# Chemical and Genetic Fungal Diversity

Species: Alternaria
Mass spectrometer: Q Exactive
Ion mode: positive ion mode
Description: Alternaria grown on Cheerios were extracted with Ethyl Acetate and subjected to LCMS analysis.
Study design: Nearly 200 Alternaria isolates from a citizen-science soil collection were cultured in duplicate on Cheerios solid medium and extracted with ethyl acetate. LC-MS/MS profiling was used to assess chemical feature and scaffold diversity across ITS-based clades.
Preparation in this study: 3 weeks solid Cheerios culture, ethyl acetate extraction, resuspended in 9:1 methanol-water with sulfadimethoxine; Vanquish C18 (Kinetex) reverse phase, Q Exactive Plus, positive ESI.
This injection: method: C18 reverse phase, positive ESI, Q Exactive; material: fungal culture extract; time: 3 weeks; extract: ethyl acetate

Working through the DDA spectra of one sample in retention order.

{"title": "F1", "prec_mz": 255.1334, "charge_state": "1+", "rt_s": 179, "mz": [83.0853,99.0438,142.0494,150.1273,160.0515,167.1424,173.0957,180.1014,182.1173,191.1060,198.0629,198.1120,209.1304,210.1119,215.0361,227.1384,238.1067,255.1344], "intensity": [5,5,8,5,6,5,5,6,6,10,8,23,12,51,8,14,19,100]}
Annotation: Likely formula C12H18N2O4 ([M+H]+, ion C12H19N2O4+).
Peak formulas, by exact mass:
- 83.0853: C6H11+
- 99.0438: C5H7O2+
- 142.0494: C6H8NO3+
- 150.1273: C10H16N+
- 160.0515: C10H8O2+•
- 167.1424: C11H19O+ loss of CN2O3
- 180.1014: C10H14NO2+ loss of C2H5NO2
- 182.1173: C10H16NO2+ loss of C2H3NO2
- 198.0629: C8H10N2O4+•
- 198.1120: C10H16NO3+ loss of C2H3NO
- 210.1119: C11H16NO3+ loss of CH3NO
- 227.1384: C11H19N2O3+ loss of CO
- 238.1067: C12H16NO4+ loss of NH3
- 255.1344: precursor

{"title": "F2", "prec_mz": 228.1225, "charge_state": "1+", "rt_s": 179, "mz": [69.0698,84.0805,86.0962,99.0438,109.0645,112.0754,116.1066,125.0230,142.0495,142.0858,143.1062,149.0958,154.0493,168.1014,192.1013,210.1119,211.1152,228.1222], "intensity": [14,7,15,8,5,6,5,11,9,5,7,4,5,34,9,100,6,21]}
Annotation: Likely formula C11H17NO4 ([M+H]+, ion C11H18NO4+).
Peak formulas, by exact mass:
- 69.0698: C5H9+
- 84.0805: C5H10N+
- 86.0962: C5H12N+
- 99.0438: C5H7O2+
- 109.0645: C7H9O+
- 112.0754: C6H10NO+
- 116.1066: C6H14NO+
- 125.0230: C6H5O3+
- 142.0495: C6H8NO3+ loss of C5H10O
- 142.0858: C7H12NO2+ loss of C4H6O2
- 143.1062: C8H15O2+ loss of C3H3NO2
- 149.0958: C10H13O+ loss of CH5NO3
- 154.0493: C7H8NO3+ loss of C4H10O
- 168.1014: C9H14NO2+ loss of C2H4O2
- 192.1013: C11H14NO2+ loss of 2 H2O
- 210.1119: C11H16NO3+ loss of H2O
- 228.1222: precursor

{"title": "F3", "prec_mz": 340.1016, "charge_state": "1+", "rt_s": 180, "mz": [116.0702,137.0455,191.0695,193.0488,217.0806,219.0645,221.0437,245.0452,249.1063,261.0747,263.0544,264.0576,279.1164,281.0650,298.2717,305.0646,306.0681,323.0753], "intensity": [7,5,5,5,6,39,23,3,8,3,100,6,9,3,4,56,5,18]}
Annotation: Likely formula C15H14O8 ([M+NH4]+, ion C15H18NO8+).
Peak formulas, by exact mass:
- 191.0695: C11H11O3+
- 193.0488: C10H9O4+
- 219.0645: C12H11O4+
- 221.0437: C11H9O5+
- 263.0544: C13H11O6+ loss of C2H7NO2
- 305.0646: C15H13O7+ loss of H2O + NH3
- 323.0753: C15H15O8+ loss of NH3

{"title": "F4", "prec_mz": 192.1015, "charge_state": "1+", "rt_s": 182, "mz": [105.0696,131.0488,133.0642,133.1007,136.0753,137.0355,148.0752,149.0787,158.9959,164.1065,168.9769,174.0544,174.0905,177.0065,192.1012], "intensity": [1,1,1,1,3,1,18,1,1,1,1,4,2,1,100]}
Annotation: The ion is C11H14NO2+.
Peak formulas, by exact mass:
- 131.0488: C9H7O+ loss of C2H7NO
- 136.0753: C8H10NO+ loss of C3H4O
- 148.0752: C9H10NO+ loss of C2H4O
- 164.1065: C10H14NO+ loss of CO
- 174.0905: C11H12NO+ loss of H2O
- 192.1012: precursor

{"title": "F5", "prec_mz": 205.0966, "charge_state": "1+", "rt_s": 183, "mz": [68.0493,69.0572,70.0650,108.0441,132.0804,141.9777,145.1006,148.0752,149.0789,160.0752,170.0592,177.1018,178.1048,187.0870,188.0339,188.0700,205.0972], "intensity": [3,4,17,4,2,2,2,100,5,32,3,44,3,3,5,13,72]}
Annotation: Likely formula C11H12N2O2 ([M+H]+, ion C11H13N2O2+).
Peak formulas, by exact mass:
- 70.0650: C4H8N+
- 148.0752: C9H10NO+ loss of C2H3NO
- 160.0752: C10H10NO+ loss of CH3NO
- 177.1018: C10H13N2O+ loss of CO
- 188.0700: C11H10NO2+ loss of NH3
- 205.0972: precursor

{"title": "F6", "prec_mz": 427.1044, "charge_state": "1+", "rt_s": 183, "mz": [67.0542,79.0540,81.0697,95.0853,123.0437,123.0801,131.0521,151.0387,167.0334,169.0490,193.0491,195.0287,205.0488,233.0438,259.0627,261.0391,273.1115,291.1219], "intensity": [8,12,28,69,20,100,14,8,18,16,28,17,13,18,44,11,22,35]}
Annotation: Likely formula C19H22O9S ([M+H]+, ion C19H23O9S+). Likely class: Macrolides and analogues.
Candidates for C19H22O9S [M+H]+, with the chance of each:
- CC1CCCC(S(=O)CC(=O)C(=O)O)CC(=O)c2c(O)cc(O)cc2CC(=O)O1 (in silico): 7%
- Cyclosulfoxicurvularin, CC1CCCC2C(C(=O)c3c(O)cc(O)cc3CC(=O)O1)C(O)(C(=O)O)C[S+]2[O-]: 5%
- not listed: 88%
Peak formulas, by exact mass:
- 67.0542: C5H7+
- 79.0540: C6H7+
- 81.0697: C6H9+
- 95.0853: C7H11+
- 123.0437: C7H7O2+
- 123.0801: C8H11O+
- 131.0521: C6H11OS+
- 151.0387: C8H7O3+
- 167.0334: C8H7O4+
- 169.0490: C8H9O4+
- 193.0491: C10H9O4+
- 195.0287: C9H7O5+
- 205.0488: C11H9O4+
- 233.0438: C12H9O5+
- 259.0627: C11H15O5S+
- 261.0391: C13H9O6+
- 273.1115: C16H17O4+
- 291.1219: C16H19O5+

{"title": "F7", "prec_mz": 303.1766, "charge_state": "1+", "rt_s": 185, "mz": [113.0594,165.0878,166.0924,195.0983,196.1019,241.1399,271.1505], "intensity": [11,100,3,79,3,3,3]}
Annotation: The ion is C11H23N6O4+.
Peak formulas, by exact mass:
- 113.0594: C6H9O2+
- 165.0878: C6H9N6+

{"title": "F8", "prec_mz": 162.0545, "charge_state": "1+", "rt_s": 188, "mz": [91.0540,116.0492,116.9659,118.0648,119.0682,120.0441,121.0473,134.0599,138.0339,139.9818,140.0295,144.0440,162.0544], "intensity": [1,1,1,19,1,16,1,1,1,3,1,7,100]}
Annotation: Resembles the [M+H-H2O]+ spectrum of Indolelactic acid (O=C(O)C(O)Cc1c[nH]c2ccccc12, m/z 188.0706); the precursor differs by -C2H2. 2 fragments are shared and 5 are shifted. That gives C9H8NO2+. The formula is firmer than the structure.
Peak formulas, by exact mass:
- 91.0540: C7H7+ loss of C2HNO2
- 116.0492: C8H6N+ loss of CH2O2
- 118.0648: C8H8N+ loss of CO2
- 120.0441: C7H6NO+ loss of C2H2O
- 144.0440: C9H6NO+ loss of H2O
- 162.0544: precursor

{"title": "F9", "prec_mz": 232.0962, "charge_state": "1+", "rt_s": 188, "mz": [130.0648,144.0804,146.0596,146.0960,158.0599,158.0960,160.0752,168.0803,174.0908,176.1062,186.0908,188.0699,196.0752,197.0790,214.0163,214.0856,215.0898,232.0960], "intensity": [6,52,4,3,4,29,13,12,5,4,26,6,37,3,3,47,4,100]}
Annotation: Likely formula C13H13NO3 ([M+H]+, ion C13H14NO3+).
Peak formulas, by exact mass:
- 130.0648: C9H8N+
- 144.0804: C10H10N+ loss of C3H4O3
- 146.0596: C9H8NO+ loss of C4H6O2
- 146.0960: C10H12N+ loss of C3H2O3
- 158.0599: C10H8NO+ loss of C3H6O2
- 158.0960: C11H12N+ loss of C2H2O3
- 160.0752: C10H10NO+ loss of C3H4O2
- 168.0803: C12H10N+ loss of CH2O2 + H2O
- 174.0908: C11H12NO+ loss of C2H2O2
- 176.1062: C11H14NO+ loss of C2O2
- 186.0908: C12H12NO+ loss of CH2O2
- 188.0699: C11H10NO2+ loss of C2H4O
- 196.0752: C13H10NO+ loss of 2 H2O
- 214.0856: C13H12NO2+ loss of H2O
- 232.0960: precursor

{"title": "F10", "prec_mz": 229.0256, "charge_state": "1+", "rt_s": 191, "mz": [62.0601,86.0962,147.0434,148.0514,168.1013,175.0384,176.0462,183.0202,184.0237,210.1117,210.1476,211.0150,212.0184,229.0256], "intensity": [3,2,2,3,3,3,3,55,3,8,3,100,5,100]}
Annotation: Likely formula C10H9ClO4 ([M+H]+, ion C10H10ClO4+).
Peak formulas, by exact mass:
- 183.0202: C9H8ClO2+ loss of CH2O2
- 211.0150: C10H8ClO3+ loss of H2O
- 229.0256: precursor

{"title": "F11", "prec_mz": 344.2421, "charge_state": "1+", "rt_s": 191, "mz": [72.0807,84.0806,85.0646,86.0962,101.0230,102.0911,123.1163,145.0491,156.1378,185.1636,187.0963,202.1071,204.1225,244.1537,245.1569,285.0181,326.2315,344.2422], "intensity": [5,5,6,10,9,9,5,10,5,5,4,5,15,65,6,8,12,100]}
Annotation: Likely formula C18H33NO5 ([M+H]+, ion C18H34NO5+). Likely class: Fatty Acyls.
Candidates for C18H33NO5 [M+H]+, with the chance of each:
- CC(C)OC(=O)CCC(=O)OCCN1C(C)(C)CC(O)CC1(C)C (in silico): 8%
- COC(C)C(=O)CCC(=O)OCCN1C(C)(C)CC(O)CC1(C)C: 6%
- CCCOC(=O)CCC(=O)OCCN1C(C)(C)CC(O)CC1(C)C (in silico): 4%
- not listed: 82%
Peak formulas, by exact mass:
- 72.0807: C4H10N+
- 84.0806: C5H10N+
- 85.0646: C5H9O+
- 86.0962: C5H12N+
- 101.0230: C4H5O3+
- 102.0911: C5H12NO+
- 123.1163: C9H15+
- 145.0491: C6H9O4+
- 156.1378: C9H18NO+
- 187.0963: C9H15O4+
- 202.1071: C9H16NO4+
- 204.1225: C9H18NO4+
- 244.1537: C12H22NO4+
- 326.2315: C18H32NO4+ loss of H2O
- 344.2422: precursor

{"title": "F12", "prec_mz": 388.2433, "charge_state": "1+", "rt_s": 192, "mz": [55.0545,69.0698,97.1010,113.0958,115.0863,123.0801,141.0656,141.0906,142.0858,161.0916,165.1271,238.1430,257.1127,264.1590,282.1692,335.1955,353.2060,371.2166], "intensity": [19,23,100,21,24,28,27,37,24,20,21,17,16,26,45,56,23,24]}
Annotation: Likely formula C18H30N2O6 ([M+NH4]+, ion C18H34N3O6+).
Peak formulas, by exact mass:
- 55.0545: C4H7+
- 69.0698: C5H9+
- 97.1010: C7H13+
- 113.0958: C7H13O+
- 115.0863: C5H11N2O+
- 123.0801: C8H11O+
- 141.0656: C6H9N2O2+
- 141.0906: C8H13O2+
- 142.0858: C7H12NO2+
- 161.0916: C6H13N2O3+
- 165.1271: C11H17O+
- 238.1430: C13H20NO3+
- 257.1127: C11H17N2O5+
- 264.1590: C15H22NO3+
- 282.1692: C15H24NO4+
- 335.1955: C18H27N2O4+ loss of 2 H2O + NH3
- 353.2060: C18H29N2O5+ loss of H2O + NH3
- 371.2166: C18H31N2O6+ loss of NH3

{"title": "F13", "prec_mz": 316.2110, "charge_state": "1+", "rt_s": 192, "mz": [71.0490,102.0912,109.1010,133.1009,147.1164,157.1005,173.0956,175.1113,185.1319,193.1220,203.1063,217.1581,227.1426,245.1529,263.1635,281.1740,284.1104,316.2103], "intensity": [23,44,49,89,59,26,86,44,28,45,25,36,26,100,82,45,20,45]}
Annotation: The ion is C16H30NO5+.
Peak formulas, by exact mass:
- 71.0490: C4H7O+
- 109.1010: C8H13+
- 147.1164: C11H15+
- 157.1005: C12H13+
- 173.0956: C12H13O+
- 185.1319: C14H17+
- 203.1063: C13H15O2+
- 217.1581: C15H21O+ loss of CH9NO4
- 227.1426: C16H19O+ loss of H11NO4
- 245.1529: C16H21O2+ loss of H9NO3
- 263.1635: C16H23O3+ loss of 2 H2O + NH3
- 281.1740: C16H25O4+ loss of H2O + NH3
- 316.2103: precursor

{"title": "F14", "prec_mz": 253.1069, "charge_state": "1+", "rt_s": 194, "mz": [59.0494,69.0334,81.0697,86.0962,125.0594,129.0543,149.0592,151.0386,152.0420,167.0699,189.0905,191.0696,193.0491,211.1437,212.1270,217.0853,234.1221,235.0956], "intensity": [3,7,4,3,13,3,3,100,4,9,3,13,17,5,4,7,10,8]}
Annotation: Likely formula C13H16O5 ([M+H]+, ion C13H17O5+).
Peak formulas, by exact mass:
- 69.0334: C4H5O+
- 81.0697: C6H9+
- 125.0594: C7H9O2+
- 151.0386: C8H7O3+
- 167.0699: C9H11O3+ loss of C4H6O2
- 191.0696: C11H11O3+ loss of C2H6O2
- 193.0491: C10H9O4+ loss of C3H8O
- 217.0853: C13H13O3+ loss of 2 H2O
- 235.0956: C13H15O4+ loss of H2O

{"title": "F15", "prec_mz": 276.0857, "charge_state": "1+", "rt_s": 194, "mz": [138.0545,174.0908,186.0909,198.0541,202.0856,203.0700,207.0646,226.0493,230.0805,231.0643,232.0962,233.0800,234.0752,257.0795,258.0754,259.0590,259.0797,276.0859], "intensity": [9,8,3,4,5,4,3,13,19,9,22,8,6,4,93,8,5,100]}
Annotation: The ion is C14H14NO5+.
Peak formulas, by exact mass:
- 138.0545: C7H8NO2+
- 174.0908: C11H12NO+
- 202.0856: C12H12NO2+ loss of C2H2O3
- 203.0700: C12H11O3+ loss of C2H3NO2
- 226.0493: C13H8NO3+ loss of CH6O2
- 230.0805: C13H12NO3+ loss of CH2O2
- 231.0643: C13H11O4+ loss of CH3NO
- 232.0962: C13H14NO3+ loss of CO2
- 233.0800: C13H13O4+ loss of HNCO
- 234.0752: C12H12NO4+ loss of C2H2O
- 258.0754: C14H12NO4+ loss of H2O
- 259.0590: C14H11O5+ loss of NH3
- 276.0859: precursor

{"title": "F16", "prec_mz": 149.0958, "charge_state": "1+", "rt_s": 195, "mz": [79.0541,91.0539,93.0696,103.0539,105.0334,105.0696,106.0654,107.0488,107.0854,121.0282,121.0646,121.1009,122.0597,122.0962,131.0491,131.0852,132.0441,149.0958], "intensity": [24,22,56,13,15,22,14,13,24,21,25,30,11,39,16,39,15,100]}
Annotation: The ion is C10H13O+.
Peak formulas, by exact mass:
- 79.0541: C6H7+ loss of C4H6O
- 91.0539: C7H7+ loss of C3H6O
- 93.0696: C7H9+ loss of C3H4O
- 103.0539: C8H7+ loss of C2H6O
- 105.0334: C7H5O+ loss of C3H8
- 105.0696: C8H9+ loss of C2H4O
- 107.0488: C7H7O+ loss of C3H6
- 107.0854: C8H11+ loss of C2H2O
- 121.0646: C8H9O+ loss of C2H4
- 131.0852: C10H11+ loss of H2O
- 149.0958: precursor

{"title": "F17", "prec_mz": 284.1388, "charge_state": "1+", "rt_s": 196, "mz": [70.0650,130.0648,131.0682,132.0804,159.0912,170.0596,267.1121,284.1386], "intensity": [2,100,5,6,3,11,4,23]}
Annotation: [M+H]+, C16H17N3O2, O=C1NC(Cc2c[nH]c3ccccc23)C(=O)N2CCCC12, cyclo(L-Trp-L-Pro) [level 2]. (Carboxylic acids and derivatives).
Peak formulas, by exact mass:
- 130.0648: C9H8N+ indolylmethyl (quinolinium)
- 132.0804: C9H10N+
- 159.0912: C10H11N2+ tryptophan immonium
- 170.0596: C11H8NO+
- 284.1386: precursor

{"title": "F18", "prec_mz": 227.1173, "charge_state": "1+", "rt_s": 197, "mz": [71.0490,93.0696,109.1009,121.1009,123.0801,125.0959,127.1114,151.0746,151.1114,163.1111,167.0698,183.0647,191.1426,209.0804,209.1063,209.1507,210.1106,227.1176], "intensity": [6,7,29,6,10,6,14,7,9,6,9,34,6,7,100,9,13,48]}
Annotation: The ion is C14H15N2O+.
Peak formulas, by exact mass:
- 71.0490: C4H7O+
- 93.0696: C7H9+
- 123.0801: C8H11O+
- 209.1063: C14H13N2+ loss of H2O
- 227.1176: precursor

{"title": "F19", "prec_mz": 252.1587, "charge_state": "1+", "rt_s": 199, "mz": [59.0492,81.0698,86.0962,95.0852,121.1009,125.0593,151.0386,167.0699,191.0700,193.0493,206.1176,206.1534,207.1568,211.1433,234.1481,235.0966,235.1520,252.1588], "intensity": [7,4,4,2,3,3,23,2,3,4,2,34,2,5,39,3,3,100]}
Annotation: The ion is C14H22NO3+.
Peak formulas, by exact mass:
- 59.0492: C3H7O+
- 81.0698: C6H9+
- 86.0962: C5H12N+
- 95.0852: C7H11+
- 125.0593: C7H9O2+
- 151.0386: C8H7O3+
- 167.0699: C9H11O3+ loss of C5H11N
- 206.1176: C12H16NO2+ loss of C2H6O
- 206.1534: C13H20NO+ loss of CH2O2
- 234.1481: C14H20NO2+ loss of H2O
- 252.1588: precursor

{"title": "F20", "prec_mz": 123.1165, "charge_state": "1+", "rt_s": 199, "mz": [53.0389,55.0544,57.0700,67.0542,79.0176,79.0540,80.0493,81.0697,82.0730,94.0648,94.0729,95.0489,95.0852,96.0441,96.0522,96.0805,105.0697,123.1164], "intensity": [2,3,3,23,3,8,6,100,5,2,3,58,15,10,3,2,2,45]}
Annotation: The ion is C9H15+.
Peak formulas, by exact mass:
- 67.0542: C5H7+ loss of C4H8
- 79.0540: C6H7+ loss of C3H8
- 81.0697: C6H9+ loss of C3H6
- 95.0852: C7H11+ loss of C2H4
- 123.1164: precursor

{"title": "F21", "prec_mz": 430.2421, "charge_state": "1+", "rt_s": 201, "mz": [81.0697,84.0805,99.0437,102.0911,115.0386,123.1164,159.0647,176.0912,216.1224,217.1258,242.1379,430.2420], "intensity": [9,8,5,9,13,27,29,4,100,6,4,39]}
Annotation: The ion is C21H36NO8+.
Peak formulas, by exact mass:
- 81.0697: C6H9+
- 84.0805: C5H10N+
- 99.0437: C5H7O2+
- 102.0911: C5H12NO+
- 115.0386: C5H7O3+
- 123.1164: C9H15+
- 159.0647: C7H11O4+
- 176.0912: C7H14NO4+
- 216.1224: C10H18NO4+
- 242.1379: C12H20NO4+
- 430.2420: precursor

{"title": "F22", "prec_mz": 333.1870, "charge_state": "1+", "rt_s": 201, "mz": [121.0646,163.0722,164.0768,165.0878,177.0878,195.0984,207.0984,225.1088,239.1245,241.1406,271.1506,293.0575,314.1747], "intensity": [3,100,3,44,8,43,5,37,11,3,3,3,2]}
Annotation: Likely formula C12H24N6O5 ([M+H]+, ion C12H25N6O5+).
Candidates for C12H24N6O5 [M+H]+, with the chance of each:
- COCN(COC)c1nc(NCO)nc(N(COC)COC)n1: 47%
- COCNc1nc(N(CO)COC)nc(N(COC)COC)n1: 30%
- not listed: 23%
Peak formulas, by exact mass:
- 163.0722: C6H7N6+
- 165.0878: C6H9N6+
- 177.0878: C7H9N6+
- 239.1245: C9H15N6O2+ loss of C3H10O3

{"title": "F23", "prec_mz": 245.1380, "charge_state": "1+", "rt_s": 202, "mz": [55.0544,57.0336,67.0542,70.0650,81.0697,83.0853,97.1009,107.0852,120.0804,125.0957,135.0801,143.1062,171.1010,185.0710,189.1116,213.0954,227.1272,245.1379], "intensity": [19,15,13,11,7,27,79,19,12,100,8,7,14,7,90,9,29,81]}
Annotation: Level 4: C12H21O5+.
Peak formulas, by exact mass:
- 55.0544: C4H7+
- 57.0336: C3H5O+
- 67.0542: C5H7+
- 81.0697: C6H9+
- 83.0853: C6H11+
- 97.1009: C7H13+
- 107.0852: C8H11+
- 125.0957: C8H13O+
- 135.0801: C9H11O+
- 143.1062: C8H15O2+
- 171.1010: C9H15O3+ loss of C3H6O2
- 189.1116: C9H17O4+ loss of C3H4O
- 227.1272: C12H19O4+ loss of H2O
- 245.1379: precursor

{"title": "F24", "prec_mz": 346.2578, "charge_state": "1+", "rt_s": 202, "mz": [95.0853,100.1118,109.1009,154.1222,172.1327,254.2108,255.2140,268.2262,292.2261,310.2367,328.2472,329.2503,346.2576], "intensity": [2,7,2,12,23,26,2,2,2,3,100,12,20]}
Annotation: Likely formula C18H35NO5 ([M+H]+, ion C18H36NO5+).
Peak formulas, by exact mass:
- 100.1118: C6H14N+
- 154.1222: C9H16NO+
- 172.1327: C9H18NO2+
- 254.2108: C15H28NO2+ loss of C3H8O3
- 328.2472: C18H34NO4+ loss of H2O
- 346.2576: precursor

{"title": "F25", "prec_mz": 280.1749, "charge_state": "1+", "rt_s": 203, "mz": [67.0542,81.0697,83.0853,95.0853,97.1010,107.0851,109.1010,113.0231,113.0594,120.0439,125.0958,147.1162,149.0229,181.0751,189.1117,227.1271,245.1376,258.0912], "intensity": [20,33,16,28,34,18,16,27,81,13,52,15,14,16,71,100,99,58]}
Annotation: Likely formula C12H22O6 ([M+NH4]+, ion C12H26NO6+).
Peak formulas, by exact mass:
- 67.0542: C5H7+
- 81.0697: C6H9+
- 83.0853: C6H11+
- 95.0853: C7H11+
- 97.1010: C7H13+
- 107.0851: C8H11+
- 109.1010: C8H13+
- 113.0231: C5H5O3+
- 113.0594: C6H9O2+
- 125.0958: C8H13O+
- 147.1162: C11H15+
- 189.1117: C9H17O4+ loss of C3H9NO2
- 227.1271: C12H19O4+ loss of 2 H2O + NH3
- 245.1376: C12H21O5+ loss of H2O + NH3

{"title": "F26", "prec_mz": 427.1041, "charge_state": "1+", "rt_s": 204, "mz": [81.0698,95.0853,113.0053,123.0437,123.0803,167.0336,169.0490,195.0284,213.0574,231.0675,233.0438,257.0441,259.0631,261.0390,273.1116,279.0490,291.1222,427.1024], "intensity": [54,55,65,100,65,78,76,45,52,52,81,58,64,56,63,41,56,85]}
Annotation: Likely formula C19H22O9S ([M+H]+, ion C19H23O9S+).
Candidates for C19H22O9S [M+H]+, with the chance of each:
- Cyclosulfoxicurvularin, CC1CCCC2C(C(=O)c3c(O)cc(O)cc3CC(=O)O1)C(O)(C(=O)O)C[S+]2[O-]: 20%
- not listed: 80%
Peak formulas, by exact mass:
- 81.0698: C6H9+
- 95.0853: C7H11+
- 113.0053: C5H5OS+
- 123.0437: C7H7O2+
- 123.0803: C8H11O+
- 167.0336: C8H7O4+
- 169.0490: C8H9O4+
- 195.0284: C9H7O5+
- 213.0574: C10H13O3S+
- 231.0675: C10H15O4S+
- 233.0438: C12H9O5+
- 257.0441: C14H9O5+
- 259.0631: C11H15O5S+
- 261.0390: C13H9O6+
- 273.1116: C16H17O4+
- 279.0490: C13H11O7+
- 291.1222: C16H19O5+
- 427.1024: precursor

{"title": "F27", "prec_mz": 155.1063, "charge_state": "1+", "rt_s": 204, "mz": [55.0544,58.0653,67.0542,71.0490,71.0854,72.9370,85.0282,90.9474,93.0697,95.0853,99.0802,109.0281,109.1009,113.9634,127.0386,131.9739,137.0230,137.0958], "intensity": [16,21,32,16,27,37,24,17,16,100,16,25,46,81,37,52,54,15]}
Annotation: The ion is C9H15O2+.
Peak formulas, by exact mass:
- 55.0544: C4H7+
- 67.0542: C5H7+ loss of C4H8O2
- 71.0490: C4H7O+ loss of C5H8O
- 71.0854: C5H11+ loss of C4H4O2
- 85.0282: C4H5O2+ loss of C5H10
- 93.0697: C7H9+ loss of C2H6O2
- 95.0853: C7H11+ loss of C2H4O2
- 99.0802: C6H11O+ loss of C3H4O
- 109.1009: C8H13+ loss of CH2O2
- 137.0958: C9H13O+ loss of H2O

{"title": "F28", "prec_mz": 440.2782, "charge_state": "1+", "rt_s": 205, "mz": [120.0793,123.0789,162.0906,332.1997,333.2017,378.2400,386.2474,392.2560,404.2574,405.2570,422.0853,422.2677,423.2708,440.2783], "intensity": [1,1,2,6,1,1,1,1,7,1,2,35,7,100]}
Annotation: The ion is C27H38NO4+.
Peak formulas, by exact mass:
- 162.0906: C10H12NO+
- 404.2574: C27H34NO2+ loss of 2 H2O
- 422.2677: C27H36NO3+ loss of H2O
- 440.2783: precursor

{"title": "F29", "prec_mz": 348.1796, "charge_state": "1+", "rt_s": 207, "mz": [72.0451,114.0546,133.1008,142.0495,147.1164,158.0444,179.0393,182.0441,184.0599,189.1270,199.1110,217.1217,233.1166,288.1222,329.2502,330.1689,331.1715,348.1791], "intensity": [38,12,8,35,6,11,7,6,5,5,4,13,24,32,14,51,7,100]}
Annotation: Likely formula C19H25NO5 ([M+H]+, ion C19H26NO5+).
Peak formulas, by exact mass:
- 72.0451: C3H6NO+
- 114.0546: C5H8NO2+
- 142.0495: C6H8NO3+
- 147.1164: C11H15+
- 158.0444: C6H8NO4+
- 182.0441: C8H8NO4+
- 184.0599: C8H10NO4+
- 189.1270: C13H17O+
- 199.1110: C14H15O+
- 217.1217: C14H17O2+
- 233.1166: C14H17O3+
- 288.1222: C16H18NO4+ loss of C3H8O
- 330.1689: C19H24NO4+ loss of H2O
- 348.1791: precursor
